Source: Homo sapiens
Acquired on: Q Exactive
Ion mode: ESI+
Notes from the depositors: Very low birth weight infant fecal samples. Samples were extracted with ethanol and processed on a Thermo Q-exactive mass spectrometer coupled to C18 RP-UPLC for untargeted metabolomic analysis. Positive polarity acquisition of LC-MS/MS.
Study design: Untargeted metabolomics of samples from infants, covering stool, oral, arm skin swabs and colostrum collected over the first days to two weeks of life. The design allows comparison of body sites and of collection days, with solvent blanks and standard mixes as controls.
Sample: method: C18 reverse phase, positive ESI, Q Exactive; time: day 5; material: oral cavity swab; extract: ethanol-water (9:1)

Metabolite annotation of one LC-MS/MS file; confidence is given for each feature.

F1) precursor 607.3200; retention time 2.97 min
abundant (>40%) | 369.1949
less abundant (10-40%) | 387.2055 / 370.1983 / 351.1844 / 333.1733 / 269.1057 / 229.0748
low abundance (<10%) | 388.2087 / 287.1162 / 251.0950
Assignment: Unassigned.

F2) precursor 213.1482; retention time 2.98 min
abundant (>40%) | 149.1326 [C11H17+ (CH2O2 + H2O lost)] / 93.0699 [C7H9+] / 81.0701 [C6H9+] / 67.0546 [C5H7+]
less abundant (10-40%) | 135.1168 [C10H15+ (C2H6O3 lost)] / 133.1012 [C10H13+ (C2H8O3 lost)] / 133.0172 / 107.0855 [C8H11+] / 95.0855 [C7H11+] / 56.9653
Assignment: Ion formula C12H21O3+; adduct and structure open. Confidence 1.00.

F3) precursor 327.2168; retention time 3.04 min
abundant (>40%) | 149.0598 [C9H9O2+]
less abundant (10-40%) | 291.1949 [C18H27O3+ (2 H2O lost)] / 163.0755 [C10H11O2+] / 125.0961 [C8H13O+] / 123.0803 [C8H11O+] / 105.0336 [C7H5O+] / 99.0442 [C5H7O2+] / 93.0699 [C7H9+] / 83.0493 [C5H7O+] / 59.0496 [C3H7O+]
Assignment: Ion formula C18H31O5+; adduct and structure open. Confidence 0.98.

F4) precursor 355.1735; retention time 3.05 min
abundant (>40%) | 221.1175 [C13H17O3+] / 175.1118 [C12H15O+] / 163.0755 [C10H11O2+] / 117.0699 [C9H9+] / 95.0492 [C6H7O+]
less abundant (10-40%) | 145.0648 [C10H9O+] / 133.1012 [C10H13+] / 131.0856 [C10H11+] / 91.0542 [C7H7+] / 59.0496 [C3H7O+]
Assignment: C18H27O7+; most likely C18H26O7 as [M+H]+. No structure assigned. Confidence 0.94.

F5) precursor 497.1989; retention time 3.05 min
abundant (>40%) | 497.1992 [C22H34NaO11+ precursor] / 437.1783 [C20H30NaO9+ (C2H4O2 lost)] / 377.1573 / 117.0699 [C9H9+]
less abundant (10-40%) | 317.1358 [C16H22NaO5+] / 259.0939 [C13H16NaO4+] / 175.1118 [C12H15O+] / 133.1013 [C10H13+] / 131.0856 [C10H11+] / 95.0492 [C6H7O+]
Assignment: C22H34NaO11+; most likely C22H34O11 as [M+Na]+. No structure assigned. Confidence 0.94.

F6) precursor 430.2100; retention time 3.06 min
abundant (>40%) | 149.0598 [C9H9O2+]
less abundant (10-40%) | 193.0859 [C11H13O3+] / 115.0390 [C5H7O3+] / 89.0598 [C4H9O2+]
low abundance (<10%) | 307.1170 / 247.1174 [C11H19O6+] / 203.0912 [C9H15O5+] / 150.0631 / 113.0597 [C6H9O2+] / 105.0335 [C7H5O+]
Assignment: C20H32NO9+; most likely C20H28O9 as [M+NH4]+. No structure assigned. Confidence 0.96.
Possible structures for C20H28O9 [M+NH4]+ (probability): O=C(CCCC(=O)OCCOCCOC(=O)c1ccccc1)OCCOCCO (in silico) (12%) | none of these (88%)

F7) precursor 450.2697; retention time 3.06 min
abundant (>40%) | 245.1383 [C12H21O5+] / 227.1280 [C12H19O4+] / 189.1121 [C9H17O4+] / 125.0961 [C8H13O+]
less abundant (10-40%) | 415.2328 [C21H35O8+ (H2O + NH3 lost)] / 397.2222 [C21H33O7+ (2 H2O + NH3 lost)] / 246.1415 / 228.1313 / 171.1016 [C9H15O3+] / 97.1012 [C7H13+]
Assignment: Ion formula probably C21H40NO9+.

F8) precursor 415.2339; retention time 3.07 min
abundant (>40%) | 189.1121 [C9H17O4+] / 125.0961 [C8H13O+] / 97.1012 [C7H13+]
less abundant (10-40%) | 415.2330 [C21H35O8+ precursor] / 227.1279 [C12H19O4+] / 171.1016 [C9H15O3+] / 107.0855 [C8H11+] / 83.0857 [C6H11+] / 67.0546 [C5H7+] / 55.0547 [C4H7+]
Assignment: Ion formula C21H35O8+; adduct and structure open. Confidence 0.94.

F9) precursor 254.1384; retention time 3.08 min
abundant (>40%) | 163.0753 [C10H11O2+ (C3H9NO2 lost)] / 149.0598 [C9H9O2+] / 105.0335 [C7H5O+]
less abundant (10-40%) | 164.0787 / 115.0753 [C6H11O2+] / 87.0441 [C4H7O2+]
low abundance (<10%) | 150.0631 / 106.0368 / 97.0648 [C6H9O+]
Assignment: C13H20NO4+; most likely C13H16O4 as [M+NH4]+. No structure assigned. Class: Benzene and substituted derivatives. Confidence 0.97.

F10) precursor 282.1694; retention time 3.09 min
abundant (>40%) | 265.1432 [C15H21O4+ (NH3 lost)] / 247.1327 [C15H19O3+ (H2O + NH3 lost)] / 207.1018 [C12H15O3+ (C3H9NO lost)] / 99.0441 [C5H7O2+] / 95.0855 [C7H11+]
less abundant (10-40%) | 119.0856 [C9H11+] / 107.0855 [C8H11+] / 89.0598 / 81.0700 [C6H9+] / 72.0810
Assignment: Ion formula C15H24NO4+; adduct and structure open. Confidence 1.00.

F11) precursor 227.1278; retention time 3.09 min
abundant (>40%) | 227.1279 [C12H19O4+ precursor] / 209.1536 / 167.1431 / 151.1118 [C10H15O+ (C2H4O3 lost)] / 133.1012 [C10H13+ (C2H6O4 lost)] / 125.0961 [C8H13O+] / 123.0804 [C8H11O+] / 109.1012 [C8H13+] / 99.0441 [C5H7O2+] / 71.0495 [C4H7O+]
Assignment: Ion formula C12H19O4+; adduct and structure open. Possibly formed in the source. Confidence 0.98.

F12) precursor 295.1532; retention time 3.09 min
abundant (>40%) | 235.1329 [C14H19O3+ (C2H4O2 lost)] / 175.1118 [C12H15O+] / 133.1012 [C10H13+]
less abundant (10-40%) | 157.1013 [C12H13+] / 131.0855 [C10H11+] / 119.0856 [C9H11+] / 107.0855 [C8H11+] / 105.0699 [C8H9+] / 95.0856 [C7H11+] / 81.0700 [C6H9+]
Assignment: C16H23O5+; most likely C16H22O5 as [M+H]+. No structure assigned. Confidence 0.96.

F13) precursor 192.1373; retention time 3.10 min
abundant (>40%) | 192.1381 [C12H18NO+ precursor] / 119.0492 [C8H7O+ (C4H11N lost)]
less abundant (10-40%) | 175.1483 / 147.1168 [C11H15+ (CH3NO lost)] / 135.1168 [C10H15+ (C2H3NO lost)] / 135.0805 [C9H11O+ (C3H7N lost)] / 133.1011 [C10H13+ (C2H5NO lost)] / 107.0855 [C8H11+ (C4H7NO lost)] / 105.0700 [C8H9+ (C4H9NO lost)]
low abundance (<10%) | 119.0855 [C9H11+ (C3H7NO lost)]
Assignment: Ion formula C12H18NO+; adduct and structure open. Confidence 1.00.

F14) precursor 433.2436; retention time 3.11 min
abundant (>40%) | 227.1279 [C12H19O4+] / 189.1121 [C9H17O4+] / 125.0961 [C8H13O+] / 97.1012 [C7H13+]
less abundant (10-40%) | 415.2328 [C21H35O8+ (H2O lost)] / 397.2220 [C21H33O7+ (2 H2O lost)] / 245.1382 [C12H21O5+] / 235.1328 [C14H19O3+] / 175.1117 [C12H15O+] / 171.1016 [C9H15O3+]
Assignment: Ion formula probably C21H37O9+.

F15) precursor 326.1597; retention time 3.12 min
abundant (>40%) | 149.0598 [C9H9O2+]
less abundant (10-40%) | 143.0703 [C7H11O3+] / 99.0441 [C5H7O2+]
low abundance (<10%) | 150.0631 / 144.0737 / 105.0335 [C7H5O+]
Assignment: C16H24NO6+; most likely C16H20O6 as [M+NH4]+. No structure assigned. Confidence 0.99.
Possible structures for C16H20O6 [M+NH4]+ (probability): CC(=O)CCC(=O)OCCOCCOC(=O)c1ccccc1 (in silico) (20%) | none of these (80%)

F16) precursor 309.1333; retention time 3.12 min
abundant (>40%) | 149.0598 [C9H9O2+]
less abundant (10-40%) | 150.0631 / 143.0703 [C7H11O3+] / 105.0335 [C7H5O+] / 99.0441 [C5H7O2+]
low abundance (<10%) | 291.1946 / 193.1223 / 144.0736 / 74.0967 / 71.0495 [C4H7O+]
Assignment: C16H21O6+; most likely C16H20O6 as [M+H]+. No structure assigned. Confidence 0.99.
Possible structures for C16H20O6 [M+H]+ (probability): CC(=O)CCC(=O)OCCOCCOC(=O)c1ccccc1 (in silico) (21%) | none of these (79%)

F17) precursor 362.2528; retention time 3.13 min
abundant (>40%) | 291.1949 [C18H27O3+ (H9NO3 lost)] / 125.0961 [C8H13O+] / 123.0805 [C8H11O+]
less abundant (10-40%) | 193.1222 [C12H17O2+] / 183.1015 [C10H15O3+] / 105.0700 [C8H9+] / 99.0805 [C6H11O+] / 95.0856 [C7H11+] / 81.0701 [C6H9+] / 71.0859 [C5H11+]
Assignment: C18H36NO6+; most likely C18H32O6 as [M+NH4]+. No structure assigned. Confidence 1.00.

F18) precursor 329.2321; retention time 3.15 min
abundant (>40%) | 293.2106 [C18H29O3+ (2 H2O lost)] / 211.1330 [C12H19O3+] / 157.1224 [C9H17O2+] / 139.1118 [C9H15O+] / 109.1013 [C8H13+]
less abundant (10-40%) | 275.2002 [C18H27O2+ (3 H2O lost)] / 99.0806 [C6H11O+] / 95.0856 [C7H11+] / 81.0701 [C6H9+] / 71.0859 [C5H11+]
Assignment: C18H33O5+; most likely C18H32O5 as [M+H]+. No structure assigned. Confidence 0.76.

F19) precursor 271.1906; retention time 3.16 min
abundant (>40%) | 59.0496 [C3H7O+]
less abundant (10-40%) | 217.1953 / 97.1013 [C7H13+] / 95.0856 [C7H11+] / 93.0700 [C7H9+] / 83.0857 [C6H11+] / 81.0701 [C6H9+] / 69.0702 [C5H9+]
low abundance (<10%) | 235.2056 / 133.1013 [C10H13+]
Assignment: C15H27O4+; most likely C15H26O4 as [M+H]+. No structure assigned. Confidence 0.92.

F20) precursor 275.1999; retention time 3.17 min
abundant (>40%) | 275.1989 [C18H27O2+ precursor] / 187.0277 / 151.0755 [C9H11O2+] / 123.0806 [C8H11O+] / 95.0855 [C7H11+] / 81.0701 [C6H9+]
less abundant (10-40%) | 229.0748 / 210.0437 / 205.0380 / 99.0441 [C5H7O2+]
Assignment: Ion formula C18H27O2+; adduct and structure open. Confidence 0.96.

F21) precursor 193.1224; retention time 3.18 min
abundant (>40%) | 193.1218 [C12H17O2+ precursor] / 135.0441 [C8H7O2+ (C4H10 lost)] / 133.1013 [C10H13+ (C2H4O2 lost)] / 95.0492 [C6H7O+ (C6H10O lost)] / 81.0337 [C5H5O+] / 73.0287 [C3H5O2+]
less abundant (10-40%) | 135.1168 [C10H15+ (C2H2O2 lost)] / 128.0195 / 93.0700 [C7H9+] / 58.0656
Assignment: Ion formula C12H17O2+; adduct and structure open. Confidence 0.99.

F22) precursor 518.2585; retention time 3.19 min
abundant (>40%) | 201.1275 [C14H17O+] / 143.0857 [C11H11+] / 117.0700 [C9H9+] / 95.0492 [C6H7O+]
less abundant (10-40%) | 261.1486 [C16H21O3+] / 202.1306 / 183.1169 [C14H15+] / 159.1170 [C12H15+] / 131.0856 [C10H11+] / 121.0649 [C8H9O+]
Assignment: C24H40NO11+; most likely C24H36O11 as [M+NH4]+. No structure assigned. Confidence 0.96.

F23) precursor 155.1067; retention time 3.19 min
abundant (>40%) | 109.1013 [C8H13+ (CH2O2 lost)] / 67.0546 [C5H7+ (C4H8O2 lost)]
less abundant (10-40%) | 137.0961 [C9H13O+ (H2O lost)] / 110.1046 / 95.0856 [C7H11+ (C2H4O2 lost)] / 95.0492 [C6H7O+ (C3H8O lost)] / 81.0337 [C5H5O+ (C4H10O lost)]
low abundance (<10%) | 99.0441 [C5H7O2+ (C4H8 lost)] / 81.0701 [C6H9+ (C3H6O2 lost)] / 69.0702 [C5H9+ (C4H6O2 lost)]
Assignment: Ion formula C9H15O2+; adduct and structure open. Confidence 1.00.

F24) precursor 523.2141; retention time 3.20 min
abundant (>40%) | 523.2145 [C24H36NaO11+ precursor] / 463.1938 [C22H32NaO9+ (C2H4O2 lost)] / 117.0699 [C9H9+]
less abundant (10-40%) | 464.1973 / 403.1732 / 343.1520 [C18H24NaO5+] / 283.1297 [C16H20NaO3+] / 201.1274 [C14H17O+] / 143.0856 [C11H11+]
low abundance (<10%) | 131.0856 [C10H11+]
Assignment: C24H36NaO11+; most likely C24H36O11 as [M+Na]+. No structure assigned. Confidence 0.97.

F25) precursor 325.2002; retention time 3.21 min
abundant (>40%) | 325.1986 [C18H29O5+ precursor] / 149.0599 [C9H9O2+] / 99.0441 [C5H7O2+]
less abundant (10-40%) | 307.1898 [C18H27O4+ (H2O lost)] / 289.1790 [C18H25O3+ (2 H2O lost)] / 123.0805 [C8H11O+] / 109.1013 [C8H13+] / 95.0856 [C7H11+] / 81.0701 [C6H9+] / 71.0495 [C4H7O+]
Assignment: Ion formula C18H29O5+; adduct and structure open. Confidence 0.96.

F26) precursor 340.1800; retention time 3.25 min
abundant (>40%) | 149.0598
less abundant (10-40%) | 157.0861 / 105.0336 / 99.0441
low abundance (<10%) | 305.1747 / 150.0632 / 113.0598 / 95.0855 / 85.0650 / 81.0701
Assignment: Unassigned.

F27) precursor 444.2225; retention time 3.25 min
abundant (>40%) | 163.0754 [C10H11O2+] / 149.0598 [C9H9O2+]
less abundant (10-40%) | 193.0858 [C11H13O3+] / 159.0653 [C7H11O4+] / 145.0495 [C6H9O4+] / 105.0335 [C7H5O+] / 59.0496 [C3H7O+]
low abundance (<10%) | 164.0788 / 150.0632 / 89.0598 [C4H9O2+]
Assignment: C21H34NO9+; most likely C21H30O9 as [M+NH4]+. No structure assigned. Confidence 0.98.

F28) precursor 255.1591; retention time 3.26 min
abundant (>40%) | 195.1380 [C12H19O2+ (C2H4O2 lost)]
less abundant (10-40%) | 255.1588 [C14H23O4+ precursor] / 196.1413 / 151.1482 [C11H19+] / 149.1326 [C11H17+] / 139.0754 [C8H11O2+] / 109.1012 [C8H13+]
low abundance (<10%) | 167.1432 [C11H19O+ (C3H4O3 lost)] / 137.0961 [C9H13O+] / 57.0704 [C4H9+]
Assignment: Ion formula C14H23O4+; adduct and structure open. Confidence 0.99.

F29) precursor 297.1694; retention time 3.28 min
abundant (>40%) | 163.0754 [C10H11O2+] / 105.0336 [C7H5O+]
less abundant (10-40%) | 164.0788 / 59.0496 [C3H7O+]
low abundance (<10%) | 256.1905 / 117.0910 [C6H13O2+] / 109.1012 / 106.0369 / 95.0855 [C7H11+] / 81.0701
Assignment: C16H25O5+; most likely C16H24O5 as [M+H]+. No structure assigned. Confidence 0.93.
Possible structures for C16H24O5 [M+H]+ (probability): CC(CO)OCC(C)OCC(C)OC(=O)c1ccccc1 (19%) | 2-[2-(2-hydroxypropoxy)propoxy]propyl benzoate, CC(O)COC(C)COC(C)COC(=O)c1ccccc1 (5%) | none of these (76%)

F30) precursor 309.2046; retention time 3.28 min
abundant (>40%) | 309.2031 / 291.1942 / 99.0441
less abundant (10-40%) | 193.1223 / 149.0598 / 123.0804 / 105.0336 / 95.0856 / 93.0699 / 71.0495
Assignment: Unknown.

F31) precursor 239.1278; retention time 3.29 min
abundant (>40%) | 163.0755 [C10H11O2+ (C3H8O2 lost)] / 105.0336 [C7H5O+] / 59.0496 [C3H7O+]
less abundant (10-40%) | 164.0788
low abundance (<10%) | 149.0598 [C9H9O2+ (C4H10O2 lost)] / 106.0369 / 95.0855 [C7H11+] / 89.0598 [C4H9O2+] / 81.0700 / 57.0339
Assignment: C13H19O4+; most likely C13H18O4 as [M+H]+. No structure assigned. Confidence 0.96.
Possible structures for C13H18O4 [M+H]+ (probability): 2-[2-(2-methoxyethoxy)ethoxy]-1-phenylethanone, COCCOCCOCC(=O)c1ccccc1 (14%) | 1-(2-hydroxypropoxy)propan-2-yl benzoate, CC(O)COCC(C)OC(=O)c1ccccc1 (9%) | none of these (77%)

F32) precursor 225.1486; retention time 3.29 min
abundant (>40%) | 225.1487 [C13H21O3+ precursor] / 121.0284 [C7H5O2+]
less abundant (10-40%) | 207.1383 [C13H19O2+ (H2O lost)] / 197.0120 / 162.0073 / 139.1118 [C9H15O+ (C4H6O2 lost)] / 123.0805 [C8H11O+] / 109.0649 [C7H9O+] / 105.0335 [C7H5O+] / 95.0855 [C7H11+]
Assignment: C13H21O3+; most likely C13H20O3 as [M+H]+. No structure assigned. Confidence 0.98.

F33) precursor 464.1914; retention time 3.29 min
abundant (>40%) | 149.0598 [C9H9O2+] / 149.0235 [C8H5O3+]
less abundant (10-40%) | 193.0859 [C11H13O3+] / 105.0335 [C7H5O+] / 89.0598 [C4H9O2+]
low abundance (<10%) | 237.0758 / 194.0893 / 150.0631 / 150.0267
Assignment: C23H30NO9+; most likely C23H26O9 as [M+NH4]+. No structure assigned. Class: Benzene and substituted derivatives. Confidence 0.99.
Possible structures for C23H26O9 [M+NH4]+ (probability): O=C(OCCOCCOC(=O)c1ccccc1C(=O)OCCOCCO)c1ccccc1 (in silico) (23%) | none of these (77%)

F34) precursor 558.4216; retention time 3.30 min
abundant (>40%) | 59.0496 [C3H7O+]
less abundant (10-40%) | 175.1329 [C9H19O3+] / 117.0910 [C6H13O2+]
low abundance (<10%) | 447.3470 / 233.1745 [C12H25O4+] / 118.0943 / 115.0754 / 60.0530 / 57.0340 [C3H5O+]
Assignment: Best structure, with high confidence: PPG (9), CC(O)COC(C)COC(C)COC(C)COC(C)COC(C)COC(C)COC(C)COC(C)CO (C27H56O10, [M+NH4]+). Confidence 0.97.
Possible structures for C27H56O10 [M+NH4]+ (probability): PPG (9), CC(O)COC(C)COC(C)COC(C)COC(C)COC(C)COC(C)COC(C)COC(C)CO (97%) | none of these (3%)

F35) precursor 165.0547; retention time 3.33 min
abundant (>40%) | 165.0547 [C9H9O3+ precursor] / 121.0284 [C7H5O2+ (C2H4O lost)]
low abundance (<10%) | 124.0870 / 122.0317 / 106.0369 / 105.0335
Assignment: Ion formula C9H9O3+; adduct and structure open. Confidence 1.00.

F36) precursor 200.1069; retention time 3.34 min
abundant (>40%) | 200.1069 [C13H14NO+ precursor]
less abundant (10-40%) | 109.0523 [C6H7NO+•]
low abundance (<10%) | 158.9612 / 146.9616 / 135.9457 / 128.9508 / 108.0444 [C6H6NO+ (C7H8 lost)] / 106.0651 [C7H8N+ (C6H6O lost)] / 95.0855 [C7H11+] / 74.0967
Assignment: C13H14NO+; most likely C13H13NO as [M+H]+. No structure assigned. Class: Benzene and substituted derivatives. Confidence 0.99.

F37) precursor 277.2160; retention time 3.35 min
abundant (>40%) | 277.2159 [C18H29O2+ precursor] / 135.1168 [C10H15+] / 121.1013 [C9H13+] / 95.0856 [C7H11+] / 93.0699 [C7H9+] / 81.0701 [C6H9+]
less abundant (10-40%) | 149.1326 [C11H17+] / 133.1013 [C10H13+] / 107.0856 [C8H11+] / 67.0546 [C5H7+]
Assignment: Ion formula C18H29O2+; adduct and structure open. Class: Fatty Acyls. Confidence 1.00.

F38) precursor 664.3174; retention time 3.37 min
abundant (>40%) | 287.1636 [C18H23O3+] / 227.1434 [C16H19O+] / 169.1012 [C13H13+] / 95.0492 [C6H7O+]
less abundant (10-40%) | 209.1326 [C16H17+] / 185.1325 [C14H17+] / 143.0856 [C11H11+] / 141.0698 [C11H9+] / 129.0699 [C10H9+] / 83.0493 [C5H7O+]
Assignment: C30H50NO15+; most likely C30H46O15 as [M+NH4]+. No structure assigned. Confidence 0.92.
